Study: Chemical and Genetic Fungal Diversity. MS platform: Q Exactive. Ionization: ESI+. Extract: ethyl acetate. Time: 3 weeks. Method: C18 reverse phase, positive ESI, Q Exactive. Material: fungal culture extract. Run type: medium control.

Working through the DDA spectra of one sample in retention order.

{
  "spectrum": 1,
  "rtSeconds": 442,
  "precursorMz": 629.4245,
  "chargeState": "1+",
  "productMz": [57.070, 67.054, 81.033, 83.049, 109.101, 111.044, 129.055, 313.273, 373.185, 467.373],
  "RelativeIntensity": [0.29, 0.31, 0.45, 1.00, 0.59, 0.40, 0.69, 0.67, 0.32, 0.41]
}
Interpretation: Ion formula probably C34H61O10+.
Peaks:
  m/z 57.070 C4H9+
  m/z 67.054 C5H7+
  m/z 81.033 C5H5O+
  m/z 83.049 C5H7O+
  m/z 109.101 C8H13+
  m/z 111.044 C6H7O2+
  m/z 129.055 C6H9O3+
  m/z 313.273 C19H37O3+
  m/z 373.185 C18H29O8+
  m/z 467.373 C28H51O5+

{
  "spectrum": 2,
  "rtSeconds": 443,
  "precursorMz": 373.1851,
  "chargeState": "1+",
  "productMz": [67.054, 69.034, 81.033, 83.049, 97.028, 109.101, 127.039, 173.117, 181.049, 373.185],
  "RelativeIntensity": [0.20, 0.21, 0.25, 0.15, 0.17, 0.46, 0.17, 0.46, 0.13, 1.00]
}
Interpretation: Composition C18H29O8+; not identified further.
Peaks:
  m/z 67.054 C5H7+
  m/z 69.034 C4H5O+
  m/z 81.033 C5H5O+
  m/z 83.049 C5H7O+
  m/z 97.028 C5H5O2+
  m/z 109.101 C8H13+
  m/z 127.039 C6H7O3+
  m/z 173.117 C9H17O3+
  m/z 181.049 C9H9O4+
  m/z 373.185 C18H29O8+ (precursor)

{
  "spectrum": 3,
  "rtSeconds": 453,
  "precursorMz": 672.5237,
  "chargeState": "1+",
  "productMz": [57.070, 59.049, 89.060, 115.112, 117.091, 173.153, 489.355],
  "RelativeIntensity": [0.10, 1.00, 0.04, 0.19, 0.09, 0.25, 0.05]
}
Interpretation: Ion C34H74NO11+, likely [M+NH4]+ of C34H70O11; structure open. Class: Organooxygen compounds.
Chance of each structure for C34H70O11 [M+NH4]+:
  0.20 CCCCOC(C)COC(C)COC(C)COC(C)COC(C)COC(C)COC(C)COC(C)COC(C)COC(C)CO
  0.18 CCCCOCC(C)OCC(C)OCC(C)OCC(C)OCC(C)OCC(C)OCC(C)OCC(C)OCC(C)OCC(C)O (in silico)
  0.62 something else
Peaks:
  m/z 57.070 C4H9+
  m/z 59.049 C3H7O+
  m/z 89.060 C4H9O2+
  m/z 115.112 C7H15O+
  m/z 117.091 C6H13O2+
  m/z 173.153 C10H21O2+
